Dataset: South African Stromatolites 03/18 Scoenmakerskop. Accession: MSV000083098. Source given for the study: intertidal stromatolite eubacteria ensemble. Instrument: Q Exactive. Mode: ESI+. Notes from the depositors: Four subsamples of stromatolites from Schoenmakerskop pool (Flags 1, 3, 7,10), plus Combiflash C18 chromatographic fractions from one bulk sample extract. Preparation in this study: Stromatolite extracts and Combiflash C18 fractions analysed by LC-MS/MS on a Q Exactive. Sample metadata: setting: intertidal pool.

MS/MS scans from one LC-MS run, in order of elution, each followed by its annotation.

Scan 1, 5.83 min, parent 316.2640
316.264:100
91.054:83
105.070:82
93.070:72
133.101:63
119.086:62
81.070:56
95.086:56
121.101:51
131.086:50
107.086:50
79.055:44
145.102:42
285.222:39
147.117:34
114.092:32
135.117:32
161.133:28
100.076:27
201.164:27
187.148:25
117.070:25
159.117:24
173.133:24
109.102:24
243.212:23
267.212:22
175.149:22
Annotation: Tentative composition C21H34NO+.
Annotated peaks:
  316.264: precursor
  285.222: C20H29O+ (loss of CH5N)
  267.212: C20H27+ (loss of CH7NO)
  243.212: C18H27+ (loss of C3H7NO)
  201.164: C15H21+ (loss of C6H13NO)
  187.148: C14H19+ (loss of C7H15NO)
  175.149: C13H19+ (loss of C8H15NO)
  173.133: C13H17+ (loss of C8H17NO)
  161.133: C12H17+ (loss of C9H17NO)
  159.117: C12H15+ (loss of C9H19NO)
  147.117: C11H15+ (loss of C10H19NO)
  145.102: C11H13+ (loss of C10H21NO)
  135.117: C10H15+ (loss of C11H19NO)
  133.101: C10H13+ (loss of C11H21NO)
  131.086: C10H11+ (loss of C11H23NO)
  121.101: C9H13+ (loss of C12H21NO)
  119.086: C9H11+ (loss of C12H23NO)
  117.070: C9H9+ (loss of C12H25NO)
  114.092: C6H12NO+
  109.102: C8H13+
  107.086: C8H11+
  105.070: C8H9+
  100.076: C5H10NO+
  95.086: C7H11+
  93.070: C7H9+
  91.054: C7H7+
  81.070: C6H9+
  79.055: C6H7+

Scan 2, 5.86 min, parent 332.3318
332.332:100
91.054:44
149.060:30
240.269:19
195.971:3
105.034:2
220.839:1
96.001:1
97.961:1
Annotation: Composition C23H42N+; not identified further.
Annotated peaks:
  332.332: precursor
  240.269: C16H34N+ (loss of C7H8)
  91.054: C7H7+

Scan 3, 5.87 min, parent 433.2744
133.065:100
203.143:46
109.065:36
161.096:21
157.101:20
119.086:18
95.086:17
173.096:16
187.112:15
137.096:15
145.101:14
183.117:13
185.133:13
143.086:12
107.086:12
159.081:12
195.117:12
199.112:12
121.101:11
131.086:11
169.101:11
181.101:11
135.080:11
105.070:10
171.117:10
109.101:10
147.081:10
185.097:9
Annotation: Composition C29H37O3+; not identified further.
Annotated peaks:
  203.143: C14H19O+
  199.112: C14H15O+
  195.117: C15H15+
  187.112: C13H15O+
  185.133: C14H17+
  185.097: C13H13O+
  183.117: C14H15+
  181.101: C14H13+
  173.096: C12H13O+
  171.117: C13H15+
  169.101: C13H13+
  161.096: C11H13O+
  159.081: C11H11O+
  157.101: C12H13+
  147.081: C10H11O+
  145.101: C11H13+
  143.086: C11H11+
  137.096: C9H13O+
  135.080: C9H11O+
  133.065: C9H9O+
  131.086: C10H11+
  121.101: C9H13+
  119.086: C9H11+
  109.101: C8H13+
  109.065: C7H9O+
  107.086: C8H11+
  105.070: C8H9+
  95.086: C7H11+

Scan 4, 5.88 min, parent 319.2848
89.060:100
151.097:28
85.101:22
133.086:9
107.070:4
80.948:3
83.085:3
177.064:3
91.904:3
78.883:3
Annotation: Formula C18H38O4, ion [M+H]+. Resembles Triethylene Glycol Monododecyl Ether (CCCCCCCCCCCCOCCOCCOCCO) but not peak for peak; possibly an isomer. Branching and double-bond position are not determined by this spectrum.
Annotated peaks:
  151.097: C6H15O4+ (loss of C12H24)
  107.070: C4H11O3+
  85.101: C6H13+

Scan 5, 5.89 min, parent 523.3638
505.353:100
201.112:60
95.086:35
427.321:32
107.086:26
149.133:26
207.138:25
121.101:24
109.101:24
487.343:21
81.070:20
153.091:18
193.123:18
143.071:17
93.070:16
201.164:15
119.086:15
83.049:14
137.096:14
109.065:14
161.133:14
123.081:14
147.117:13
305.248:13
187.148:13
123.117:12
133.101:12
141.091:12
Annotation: Composition C30H51O7+; not identified further.
Annotated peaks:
  505.353: C30H49O6+ (loss of H2O)
  487.343: C30H47O5+ (loss of 2 H2O)
  427.321: C28H43O3+ (loss of C2H8O4)
  305.248: C20H33O2+
  207.138: C13H19O2+
  201.164: C15H21+
  201.112: C10H17O4+
  193.123: C12H17O2+
  187.148: C14H19+
  161.133: C12H17+
  153.091: C9H13O2+
  149.133: C11H17+
  147.117: C11H15+
  143.071: C7H11O3+
  141.091: C8H13O2+
  137.096: C9H13O+
  133.101: C10H13+
  123.117: C9H15+
  123.081: C8H11O+
  121.101: C9H13+
  119.086: C9H11+
  109.101: C8H13+
  109.065: C7H9O+
  107.086: C8H11+
  95.086: C7H11+
  93.070: C7H9+
  83.049: C5H7O+
  81.070: C6H9+
